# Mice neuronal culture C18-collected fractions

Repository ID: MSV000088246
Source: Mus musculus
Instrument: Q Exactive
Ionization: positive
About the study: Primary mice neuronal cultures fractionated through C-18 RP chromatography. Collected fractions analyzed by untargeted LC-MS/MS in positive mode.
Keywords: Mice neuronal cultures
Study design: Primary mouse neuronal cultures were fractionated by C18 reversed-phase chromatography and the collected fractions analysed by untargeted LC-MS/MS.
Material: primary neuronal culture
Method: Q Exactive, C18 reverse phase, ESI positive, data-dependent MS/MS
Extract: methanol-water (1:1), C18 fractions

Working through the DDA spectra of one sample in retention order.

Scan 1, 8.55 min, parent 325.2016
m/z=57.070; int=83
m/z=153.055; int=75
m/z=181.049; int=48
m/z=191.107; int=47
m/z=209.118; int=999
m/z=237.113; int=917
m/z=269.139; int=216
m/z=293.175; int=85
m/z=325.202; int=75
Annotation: Ion formula probably C18H29O5+.
Assigned peaks: 57.070 = C4H9+; 153.055 = C8H9O3+; 181.049 = C9H9O4+; 191.107 = C12H15O2+; 209.118 = C12H17O3+; 237.113 = C13H17O4+ loss of C5H12O; 269.139 = C14H21O5+ loss of C4H8; 293.175 = C17H25O4+ loss of CH4O; 325.202 = precursor

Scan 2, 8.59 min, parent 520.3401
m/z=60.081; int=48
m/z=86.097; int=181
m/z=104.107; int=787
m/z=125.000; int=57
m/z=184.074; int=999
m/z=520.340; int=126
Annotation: Level 3: LPC 18:2 | C26H50NO7P | [M+H]+.
Assigned peaks: 60.081 = C3H10N+; 86.097 = C5H12N+; 104.107 = C5H14NO+; 125.000 = C2H6O4P+; 184.074 = C5H15NO4P+; 520.340 = precursor

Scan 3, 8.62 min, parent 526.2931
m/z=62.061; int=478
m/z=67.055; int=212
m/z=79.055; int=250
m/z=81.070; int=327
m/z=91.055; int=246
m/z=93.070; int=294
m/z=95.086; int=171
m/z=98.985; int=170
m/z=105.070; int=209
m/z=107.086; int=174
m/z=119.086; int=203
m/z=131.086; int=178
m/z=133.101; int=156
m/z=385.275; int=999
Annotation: lysophosphatidylethanolamine; LPE 22:6; C27H44NO7P; [M+H]+. Double-bond position and branching are not determined.
Assigned peaks: 62.061 = C2H8NO+; 67.055 = C5H7+; 79.055 = C6H7+; 81.070 = C6H9+; 91.055 = C7H7+; 93.070 = C7H9+; 95.086 = C7H11+; 98.985 = H4O4P+; 105.070 = C8H9+; 107.086 = C8H11+; 119.086 = C9H11+; 131.086 = C10H11+; 133.101 = C10H13+; 385.275 = C25H37O3+

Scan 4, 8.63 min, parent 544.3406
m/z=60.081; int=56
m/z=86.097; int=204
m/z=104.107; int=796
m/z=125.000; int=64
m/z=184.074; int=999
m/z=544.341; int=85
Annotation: Fragments are those of a lysophosphatidylcholine. Mass fits LPC 20:4, C28H50NO7P, as [M+H]+.
Assigned peaks: 60.081 = C3H10N+; 86.097 = C5H12N+; 104.107 = C5H14NO+; 125.000 = C2H6O4P+; 184.074 = C5H15NO4P+; 544.341 = precursor

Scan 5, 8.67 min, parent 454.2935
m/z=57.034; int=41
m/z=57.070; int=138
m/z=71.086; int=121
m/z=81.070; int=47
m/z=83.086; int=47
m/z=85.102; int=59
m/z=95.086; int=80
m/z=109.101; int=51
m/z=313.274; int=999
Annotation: lysophosphatidylethanolamine; LPE 16:0; C21H44NO7P; [M+H]+.
Assigned peaks: 57.034 = C3H5O+; 57.070 = C4H9+; 71.086 = C5H11+; 81.070 = C6H9+; 83.086 = C6H11+; 85.102 = C6H13+; 95.086 = C7H11+; 109.101 = C8H13+; 313.274 = C19H37O3+

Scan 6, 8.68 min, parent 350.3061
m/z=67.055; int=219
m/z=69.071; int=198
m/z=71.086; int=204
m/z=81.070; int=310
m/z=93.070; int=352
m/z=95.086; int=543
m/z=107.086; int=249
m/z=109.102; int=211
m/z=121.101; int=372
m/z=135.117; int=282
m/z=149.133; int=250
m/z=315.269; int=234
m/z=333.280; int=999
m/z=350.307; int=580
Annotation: Ion formula C22H40NO2+; adduct and structure open.
Assigned peaks: 67.055 = C5H7+; 69.071 = C5H9+; 71.086 = C5H11+; 81.070 = C6H9+; 93.070 = C7H9+; 95.086 = C7H11+; 107.086 = C8H11+; 109.102 = C8H13+; 121.101 = C9H13+; 135.117 = C10H15+; 149.133 = C11H17+; 315.269 = C22H35O+ loss of H2O + NH3; 333.280 = C22H37O2+ loss of NH3; 350.307 = precursor

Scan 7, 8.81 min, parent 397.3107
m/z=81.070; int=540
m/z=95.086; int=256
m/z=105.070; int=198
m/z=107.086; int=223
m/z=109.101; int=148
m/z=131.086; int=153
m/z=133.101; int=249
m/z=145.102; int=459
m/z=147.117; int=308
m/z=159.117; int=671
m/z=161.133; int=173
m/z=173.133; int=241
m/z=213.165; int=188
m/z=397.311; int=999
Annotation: Ion formula C27H41O2+; adduct and structure open. Class: Steroids and steroid derivatives.
Structure candidates, most likely first: 0.22 3beta,7alpha-Dihydroxy-5-cholestenoate, CC(CCCC(C)C1CCC2C3C(O)C=C4CC(O)CCC4(C)C3CCC12C)C(=O)O as [M+H-2H2O]+; 0.04 CC(CCCC(C)C1CCC2C3C=CC4=CC(O)CCC4(C)C3CCC12C)C(=O)O as [M+H-H2O]+; 0.04 3beta,4beta-dihydroxycholest-5-en-26-oate, CC(CCCC(C)C1CCC2C3CC=C4C(O)C(O)CCC4(C)C3CCC12C)C(=O)O as [M+H-2H2O]+; 0.70 not listed
Assigned peaks: 81.070 = C6H9+; 95.086 = C7H11+; 105.070 = C8H9+; 107.086 = C8H11+; 109.101 = C8H13+; 131.086 = C10H11+; 133.101 = C10H13+; 145.102 = C11H13+; 147.117 = C11H15+; 159.117 = C12H15+; 161.133 = C12H17+; 173.133 = C13H17+; 213.165 = C16H21+; 397.311 = precursor

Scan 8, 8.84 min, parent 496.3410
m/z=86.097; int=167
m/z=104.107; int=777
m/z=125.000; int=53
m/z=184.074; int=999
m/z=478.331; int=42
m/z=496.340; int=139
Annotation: LPC 16:0, C24H50NO7P, [M+H]+; lysophosphatidylcholine by its class-specific fragments. Branching and the place of the chain on the backbone are not determined.
Assigned peaks: 86.097 = C5H12N+; 104.107 = C5H14NO+; 125.000 = C2H6O4P+; 184.074 = C5H15NO4P+; 478.331 = C24H49NO6P+ loss of H2O; 496.340 = precursor

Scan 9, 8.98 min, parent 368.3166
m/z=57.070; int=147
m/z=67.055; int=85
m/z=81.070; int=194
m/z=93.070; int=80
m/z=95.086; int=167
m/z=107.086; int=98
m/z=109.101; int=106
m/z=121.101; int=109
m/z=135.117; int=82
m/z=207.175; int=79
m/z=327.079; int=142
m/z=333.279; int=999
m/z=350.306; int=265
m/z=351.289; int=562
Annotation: Ion formula C22H42NO3+; adduct and structure open.
Assigned peaks: 57.070 = C4H9+; 67.055 = C5H7+; 81.070 = C6H9+; 93.070 = C7H9+; 95.086 = C7H11+; 107.086 = C8H11+; 109.101 = C8H13+; 121.101 = C9H13+; 135.117 = C10H15+; 207.175 = C14H23O+; 333.279 = C22H37O2+ loss of H2O + NH3; 350.306 = C22H40NO2+ loss of H2O; 351.289 = C22H39O3+ loss of NH3

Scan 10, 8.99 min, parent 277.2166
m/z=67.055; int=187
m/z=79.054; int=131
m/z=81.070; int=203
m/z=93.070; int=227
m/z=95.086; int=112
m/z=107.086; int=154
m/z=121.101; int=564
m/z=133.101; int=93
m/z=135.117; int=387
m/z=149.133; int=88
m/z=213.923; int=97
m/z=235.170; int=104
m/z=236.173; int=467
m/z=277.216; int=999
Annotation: Ion formula C18H29O2+; adduct and structure open.
Assigned peaks: 67.055 = C5H7+; 79.054 = C6H7+; 81.070 = C6H9+; 93.070 = C7H9+; 95.086 = C7H11+; 107.086 = C8H11+; 121.101 = C9H13+; 133.101 = C10H13+; 135.117 = C10H15+; 149.133 = C11H17+; 235.170 = C15H23O2+ loss of C3H6; 277.216 = precursor

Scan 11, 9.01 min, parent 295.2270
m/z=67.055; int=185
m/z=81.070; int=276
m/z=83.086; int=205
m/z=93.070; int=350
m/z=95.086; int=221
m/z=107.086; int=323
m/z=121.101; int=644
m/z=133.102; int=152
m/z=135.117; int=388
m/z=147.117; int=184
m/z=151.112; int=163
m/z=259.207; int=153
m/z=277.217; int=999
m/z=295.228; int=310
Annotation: Ion formula C18H31O3+; adduct and structure open.
Assigned peaks: 67.055 = C5H7+; 81.070 = C6H9+; 83.086 = C6H11+; 93.070 = C7H9+; 95.086 = C7H11+; 107.086 = C8H11+; 121.101 = C9H13+; 133.102 = C10H13+; 135.117 = C10H15+; 147.117 = C11H15+; 151.112 = C10H15O+; 259.207 = C18H27O+ loss of 2 H2O; 277.217 = C18H29O2+ loss of H2O; 295.228 = precursor

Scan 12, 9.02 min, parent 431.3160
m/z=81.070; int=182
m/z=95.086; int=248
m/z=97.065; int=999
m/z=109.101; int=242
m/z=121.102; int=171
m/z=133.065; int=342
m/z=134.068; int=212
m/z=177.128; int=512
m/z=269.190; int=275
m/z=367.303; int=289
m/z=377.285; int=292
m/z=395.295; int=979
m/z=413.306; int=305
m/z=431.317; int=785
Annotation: Level 3: C27H42O4 | [M+H]+ | CC(CCCC(C)C1CCC2C3C(O)CC4=CC(=O)CCC4(C)C3CCC12C)C(=O)O or isomer The isomer CC(CCCC(C)C1CCC2C3C(O)C=C4CC(=O)CCC4(C)C3CCC12C)C(=O)O fits about as well. Class: Lipids and lipid-like molecules / Steroids and steroid derivatives.
Assigned peaks: 81.070 = C6H9+; 95.086 = C7H11+; 97.065 = C6H9O+; 109.101 = C8H13+; 121.102 = C9H13+; 177.128 = C12H17O+; 269.190 = C19H25O+; 377.285 = C27H37O+ loss of 3 H2O; 395.295 = C27H39O2+ loss of 2 H2O; 413.306 = C27H41O3+ loss of H2O; 431.317 = precursor

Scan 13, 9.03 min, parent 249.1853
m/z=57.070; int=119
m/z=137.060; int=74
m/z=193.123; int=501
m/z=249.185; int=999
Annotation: Ion formula C16H25O2+; adduct and structure open.
Assigned peaks: 57.070 = C4H9+; 137.060 = C8H9O2+; 193.123 = C12H17O2+ loss of C4H8; 249.185 = precursor

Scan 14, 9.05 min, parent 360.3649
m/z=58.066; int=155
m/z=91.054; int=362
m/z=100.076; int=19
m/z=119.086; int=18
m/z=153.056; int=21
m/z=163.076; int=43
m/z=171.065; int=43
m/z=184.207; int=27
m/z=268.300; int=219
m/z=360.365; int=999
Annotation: Cetalkonium, CCCCCCCCCCCCCCCC[N+](C)(C)Cc1ccccc1 or a close isomer (C25H46N, [M]+). Class: Benzene and substituted derivatives.
Structure candidates for C25H46N [M]+, most likely first: 0.94 Cetalkonium, CCCCCCCCCCCCCCCC[N+](C)(C)Cc1ccccc1; 0.06 not listed
Assigned peaks: 58.066 = C3H8N+; 91.054 = C7H7+; 119.086 = C9H11+; 268.300 = C18H38N+ loss of C7H8; 360.365 = precursor

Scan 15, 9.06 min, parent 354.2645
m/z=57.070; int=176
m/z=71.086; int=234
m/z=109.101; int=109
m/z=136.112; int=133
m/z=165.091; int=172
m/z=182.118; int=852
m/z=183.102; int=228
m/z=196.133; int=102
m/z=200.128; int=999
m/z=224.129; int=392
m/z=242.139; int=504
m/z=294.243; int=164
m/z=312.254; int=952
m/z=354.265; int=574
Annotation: Ion formula C20H36NO4+; adduct and structure open.
Assigned peaks: 57.070 = C4H9+; 71.086 = C5H11+; 109.101 = C8H13+; 136.112 = C9H14N+; 165.091 = C10H13O2+; 182.118 = C10H16NO2+; 183.102 = C10H15O3+; 196.133 = C11H18NO2+; 200.128 = C10H18NO3+; 224.129 = C12H18NO3+; 242.139 = C12H20NO4+; 294.243 = C18H32NO2+ loss of C2H4O2; 312.254 = C18H34NO3+ loss of C2H2O; 354.265 = precursor

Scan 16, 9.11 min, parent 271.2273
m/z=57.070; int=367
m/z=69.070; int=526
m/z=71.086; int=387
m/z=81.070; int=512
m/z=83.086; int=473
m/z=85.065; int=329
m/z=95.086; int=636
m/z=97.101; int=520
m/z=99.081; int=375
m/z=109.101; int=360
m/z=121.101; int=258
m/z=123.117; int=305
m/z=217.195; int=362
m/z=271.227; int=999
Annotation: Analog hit: 8-hydroxy-8-(3-octyloxiran-2-yl)octanoic acid | CCCCCCCCC1OC1C(O)CCCCCCC(=O)O | [M+H-H2O]+ | delta -26.0157 | -C2H2. That gives C16H31O3+. The formula is firmer than the structure.
Assigned peaks: 57.070 = C4H9+; 69.070 = C5H9+; 71.086 = C5H11+; 81.070 = C6H9+; 83.086 = C6H11+; 85.065 = C5H9O+; 95.086 = C7H11+; 97.101 = C7H13+; 99.081 = C6H11O+; 109.101 = C8H13+; 121.101 = C9H13+; 123.117 = C9H15+; 217.195 = C16H25+ loss of 3 H2O; 271.227 = precursor

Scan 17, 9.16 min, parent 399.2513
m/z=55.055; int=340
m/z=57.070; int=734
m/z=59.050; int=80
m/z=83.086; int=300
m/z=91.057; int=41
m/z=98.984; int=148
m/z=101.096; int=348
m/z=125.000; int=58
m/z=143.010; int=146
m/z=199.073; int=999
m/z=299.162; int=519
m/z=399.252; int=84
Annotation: [M+H]+ of C18H39O7P: Tri(butoxyethyl)phosphate, CCCCOCCOP(=O)(OCCOCCCC)OCCOCCCC. Class: Organic phosphoric acids and derivatives.
Structure candidates for C18H39O7P [M+H]+, most likely first: 0.97 Tri(butoxyethyl)phosphate, CCCCOCCOP(=O)(OCCOCCCC)OCCOCCCC; 0.03 not listed
Assigned peaks: 55.055 = C4H7+; 57.070 = C4H9+; 59.050 = C3H7O+; 83.086 = C6H11+; 98.984 = H4O4P+; 101.096 = C6H13O+; 125.000 = C2H6O4P+; 143.010 = C2H8O5P+; 199.073 = C6H16O5P+; 299.162 = C12H28O6P+; 399.252 = precursor

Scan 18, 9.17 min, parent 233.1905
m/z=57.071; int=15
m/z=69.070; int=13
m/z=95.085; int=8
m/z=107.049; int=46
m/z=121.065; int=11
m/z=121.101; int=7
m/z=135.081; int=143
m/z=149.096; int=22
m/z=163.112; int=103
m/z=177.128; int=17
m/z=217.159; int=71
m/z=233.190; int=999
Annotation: Ion formula C16H25O+; adduct and structure open.
Assigned peaks: 57.071 = C4H9+; 69.070 = C5H9+; 95.085 = C7H11+; 107.049 = C7H7O+; 121.065 = C8H9O+; 121.101 = C9H13+; 135.081 = C9H11O+ loss of C7H14; 149.096 = C10H13O+ loss of C6H12; 163.112 = C11H15O+ loss of C5H10; 177.128 = C12H17O+ loss of C4H8; 217.159 = C15H21O+ loss of CH4; 233.190 = precursor

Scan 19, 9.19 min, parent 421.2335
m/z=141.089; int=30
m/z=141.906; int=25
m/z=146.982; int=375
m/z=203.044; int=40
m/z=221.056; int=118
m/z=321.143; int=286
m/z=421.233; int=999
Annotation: C18H39NaO7P+; most likely C18H39O7P as [M+Na]+. No structure assigned. Class: Organic phosphoric acids and derivatives.
Structure candidates for C18H39O7P [M+Na]+, most likely first: 0.17 Tri(butoxyethyl)phosphate, CCCCOCCOP(=O)(OCCOCCCC)OCCOCCCC; 0.83 not listed
Assigned peaks: 141.089 = C6H14NaO2+; 146.982 = C2H5NaO4P+; 203.044 = C6H13NaO4P+; 221.056 = C6H15NaO5P+; 321.143 = C12H27NaO6P+; 421.233 = precursor

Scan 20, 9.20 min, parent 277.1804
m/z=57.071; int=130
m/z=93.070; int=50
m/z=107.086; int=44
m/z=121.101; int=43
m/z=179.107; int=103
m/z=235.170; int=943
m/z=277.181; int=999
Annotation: Ion formula C17H25O3+; adduct and structure open.
Assigned peaks: 57.071 = C4H9+; 93.070 = C7H9+; 107.086 = C8H11+; 121.101 = C9H13+; 179.107 = C11H15O2+ loss of C6H10O; 235.170 = C15H23O2+ loss of C2H2O; 277.181 = precursor

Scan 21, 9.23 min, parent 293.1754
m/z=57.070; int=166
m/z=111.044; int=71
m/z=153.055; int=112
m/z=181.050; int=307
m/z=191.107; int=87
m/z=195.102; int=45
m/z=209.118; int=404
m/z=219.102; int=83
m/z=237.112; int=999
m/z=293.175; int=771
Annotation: C17H25O4+; most likely C17H24O4 as [M+H]+. No structure assigned.
Assigned peaks: 57.070 = C4H9+; 111.044 = C6H7O2+; 153.055 = C8H9O3+; 181.050 = C9H9O4+; 191.107 = C12H15O2+; 195.102 = C11H15O3+ loss of C6H10O; 209.118 = C12H17O3+ loss of C5H8O; 219.102 = C13H15O3+ loss of C4H10O; 237.112 = C13H17O4+ loss of C4H8; 293.175 = precursor

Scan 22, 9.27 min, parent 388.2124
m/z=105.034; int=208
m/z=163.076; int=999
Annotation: Ion formula C22H30NO5+; adduct and structure open.
Assigned peaks: 105.034 = C7H5O+; 163.076 = C10H11O2+

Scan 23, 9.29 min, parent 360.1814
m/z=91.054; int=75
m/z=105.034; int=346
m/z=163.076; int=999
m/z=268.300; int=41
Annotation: Ion formula C20H26NO5+; adduct and structure open. Class: Benzene and substituted derivatives.
Assigned peaks: 91.054 = C7H7+; 105.034 = C7H5O+; 163.076 = C10H11O2+

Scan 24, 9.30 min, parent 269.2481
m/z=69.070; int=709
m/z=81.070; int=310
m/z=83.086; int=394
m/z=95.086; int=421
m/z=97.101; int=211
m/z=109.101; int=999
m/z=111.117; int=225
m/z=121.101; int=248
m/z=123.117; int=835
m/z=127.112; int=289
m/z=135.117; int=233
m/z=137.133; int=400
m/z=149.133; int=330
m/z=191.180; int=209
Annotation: C17H33O2+; most likely C17H32O2 as [M+H]+. No structure assigned.
Structure candidates for C17H32O2 [M+H]+, most likely first: 0.16 CC(O)CC1C(C)(O)CCC2C(C)(C)CCCC21C; 0.84 not listed
Assigned peaks: 69.070 = C5H9+; 81.070 = C6H9+; 83.086 = C6H11+; 95.086 = C7H11+; 97.101 = C7H13+; 109.101 = C8H13+; 111.117 = C8H15+; 121.101 = C9H13+; 123.117 = C9H15+; 127.112 = C8H15O+; 135.117 = C10H15+; 137.133 = C10H17+; 191.180 = C14H23+ loss of C3H10O2

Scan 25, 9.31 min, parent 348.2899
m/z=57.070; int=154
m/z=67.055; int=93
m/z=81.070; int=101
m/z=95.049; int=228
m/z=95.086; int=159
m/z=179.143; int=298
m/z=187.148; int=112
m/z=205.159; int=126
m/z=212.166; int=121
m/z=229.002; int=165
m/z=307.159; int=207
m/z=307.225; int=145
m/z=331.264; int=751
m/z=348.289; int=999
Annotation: Ion formula probably C22H38NO2+.
Assigned peaks: 57.070 = C4H9+; 67.055 = C5H7+; 81.070 = C6H9+; 95.049 = C6H7O+; 95.086 = C7H11+; 179.143 = C12H19O+; 187.148 = C14H19+; 205.159 = C14H21O+; 212.166 = C12H22NO2+; 331.264 = C22H35O2+ loss of NH3; 348.289 = precursor

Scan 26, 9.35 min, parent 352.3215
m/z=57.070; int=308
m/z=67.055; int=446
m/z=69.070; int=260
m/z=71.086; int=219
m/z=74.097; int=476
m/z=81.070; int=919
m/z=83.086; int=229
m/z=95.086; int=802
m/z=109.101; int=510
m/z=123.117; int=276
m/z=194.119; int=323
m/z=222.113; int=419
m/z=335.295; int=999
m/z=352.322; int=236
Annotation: Ion formula C22H42NO2+; adduct and structure open. Class: Fatty Acyls.
Assigned peaks: 57.070 = C4H9+; 67.055 = C5H7+; 69.070 = C5H9+; 71.086 = C5H11+; 81.070 = C6H9+; 83.086 = C6H11+; 95.086 = C7H11+; 109.101 = C8H13+; 123.117 = C9H15+; 335.295 = C22H39O2+ loss of NH3; 352.322 = precursor

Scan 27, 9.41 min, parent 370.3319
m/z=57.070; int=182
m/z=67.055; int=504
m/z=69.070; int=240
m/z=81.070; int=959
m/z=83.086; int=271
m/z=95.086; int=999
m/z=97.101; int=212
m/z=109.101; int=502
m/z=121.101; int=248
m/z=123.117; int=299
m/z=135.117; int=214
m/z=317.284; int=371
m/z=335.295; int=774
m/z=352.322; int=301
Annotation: C22H44NO3+; most likely C22H43NO3 as [M+H]+. No structure assigned.
Assigned peaks: 57.070 = C4H9+; 67.055 = C5H7+; 69.070 = C5H9+; 81.070 = C6H9+; 83.086 = C6H11+; 95.086 = C7H11+; 97.101 = C7H13+; 109.101 = C8H13+; 121.101 = C9H13+; 123.117 = C9H15+; 135.117 = C10H15+; 317.284 = C22H37O+ loss of 2 H2O + NH3; 335.295 = C22H39O2+ loss of H2O + NH3; 352.322 = C22H42NO2+ loss of H2O

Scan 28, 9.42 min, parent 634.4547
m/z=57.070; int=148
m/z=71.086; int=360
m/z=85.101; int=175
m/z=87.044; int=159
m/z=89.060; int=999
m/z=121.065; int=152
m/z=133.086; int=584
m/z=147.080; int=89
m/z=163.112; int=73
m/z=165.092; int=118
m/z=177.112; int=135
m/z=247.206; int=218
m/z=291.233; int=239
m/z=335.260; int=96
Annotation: Level 2: Nonoxynol-9 | C33H60O10 | [M+NH4]+ | CCCCCCCCCc1ccc(OCCOCCOCCOCCOCCOCCOCCOCCOCCO)cc1. Belongs to Phenol ethers.
Assigned peaks: 57.070 = C4H9+; 71.086 = C5H11+; 85.101 = C6H13+; 87.044 = C4H7O2+; 89.060 = C4H9O2+; 121.065 = C8H9O+; 133.086 = C6H13O3+; 147.080 = C10H11O+; 163.112 = C11H15O+; 165.092 = C10H13O2+; 177.112 = C8H17O4+; 247.206 = C17H27O+; 291.233 = C19H31O2+; 335.260 = C21H35O3+

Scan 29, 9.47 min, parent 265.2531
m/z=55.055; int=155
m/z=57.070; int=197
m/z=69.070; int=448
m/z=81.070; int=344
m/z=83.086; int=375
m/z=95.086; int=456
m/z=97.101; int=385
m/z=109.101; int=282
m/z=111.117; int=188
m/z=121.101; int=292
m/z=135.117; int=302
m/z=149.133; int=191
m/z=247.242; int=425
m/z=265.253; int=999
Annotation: Ion formula C18H33O+; adduct and structure open. Class: Fatty Acyls.
Assigned peaks: 55.055 = C4H7+; 57.070 = C4H9+; 69.070 = C5H9+; 81.070 = C6H9+; 83.086 = C6H11+; 95.086 = C7H11+; 97.101 = C7H13+; 109.101 = C8H13+; 111.117 = C8H15+; 121.101 = C9H13+; 135.117 = C10H15+; 149.133 = C11H17+; 247.242 = C18H31+ loss of H2O; 265.253 = precursor

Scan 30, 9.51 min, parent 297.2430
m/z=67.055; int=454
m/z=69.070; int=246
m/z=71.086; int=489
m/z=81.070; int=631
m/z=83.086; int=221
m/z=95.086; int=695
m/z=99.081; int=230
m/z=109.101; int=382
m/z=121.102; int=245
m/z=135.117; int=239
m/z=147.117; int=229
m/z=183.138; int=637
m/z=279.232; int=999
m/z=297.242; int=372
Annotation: Ion formula C18H33O3+; adduct and structure open.
Assigned peaks: 67.055 = C5H7+; 69.070 = C5H9+; 71.086 = C5H11+; 81.070 = C6H9+; 83.086 = C6H11+; 95.086 = C7H11+; 99.081 = C6H11O+; 109.101 = C8H13+; 121.102 = C9H13+; 135.117 = C10H15+; 147.117 = C11H15+; 183.138 = C11H19O2+; 279.232 = C18H31O2+ loss of H2O; 297.242 = precursor

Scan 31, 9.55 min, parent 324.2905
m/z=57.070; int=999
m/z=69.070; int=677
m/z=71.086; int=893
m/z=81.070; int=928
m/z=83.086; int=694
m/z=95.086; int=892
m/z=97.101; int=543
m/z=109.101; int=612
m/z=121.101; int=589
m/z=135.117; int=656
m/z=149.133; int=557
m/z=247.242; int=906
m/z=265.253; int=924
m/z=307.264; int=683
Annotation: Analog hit: FA 18:1 amide | [M+H]+ | delta +42.0106 | +C2H2O. Formula C20H37NO2, [M+H]+. Most simply an acetyl group added, position undetermined. The formula is firmer than the structure.
Assigned peaks: 57.070 = C4H9+; 69.070 = C5H9+; 71.086 = C5H11+; 81.070 = C6H9+; 83.086 = C6H11+; 95.086 = C7H11+; 97.101 = C7H13+; 109.101 = C8H13+; 121.101 = C9H13+; 135.117 = C10H15+; 149.133 = C11H17+; 247.242 = C18H31+ loss of C2H7NO2; 265.253 = C18H33O+ loss of C2H5NO; 307.264 = C20H35O2+ loss of NH3

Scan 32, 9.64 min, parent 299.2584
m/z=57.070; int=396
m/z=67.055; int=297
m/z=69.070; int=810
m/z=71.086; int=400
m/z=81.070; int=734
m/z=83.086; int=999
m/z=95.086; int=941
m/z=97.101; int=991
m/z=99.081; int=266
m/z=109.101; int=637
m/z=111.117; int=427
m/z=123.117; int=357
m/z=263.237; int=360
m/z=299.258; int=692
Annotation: Ion formula C18H35O3+; adduct and structure open.
Assigned peaks: 57.070 = C4H9+; 67.055 = C5H7+; 69.070 = C5H9+; 71.086 = C5H11+; 81.070 = C6H9+; 83.086 = C6H11+; 95.086 = C7H11+; 97.101 = C7H13+; 99.081 = C6H11O+; 109.101 = C8H13+; 111.117 = C8H15+; 123.117 = C9H15+; 263.237 = C18H31O+ loss of 2 H2O; 299.258 = precursor

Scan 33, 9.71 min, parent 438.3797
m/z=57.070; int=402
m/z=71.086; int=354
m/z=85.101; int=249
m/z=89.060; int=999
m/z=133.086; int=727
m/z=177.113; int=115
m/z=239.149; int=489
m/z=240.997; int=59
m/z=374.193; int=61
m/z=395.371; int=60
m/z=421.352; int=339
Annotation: C23H52NO6+; most likely C23H48O6 as [M+NH4]+. No structure assigned. Class: Organooxygen compounds.
Structure candidates for C23H48O6 [M+NH4]+, most likely first: 0.30 2-[2-[2-[2-(2-tridecoxyethoxy)ethoxy]ethoxy]ethoxy]ethanol, CCCCCCCCCCCCCOCCOCCOCCOCCOCCO; 0.70 not listed
Assigned peaks: 57.070 = C4H9+; 71.086 = C5H11+; 85.101 = C6H13+; 239.149 = C10H23O6+; 421.352 = C23H49O6+ loss of NH3
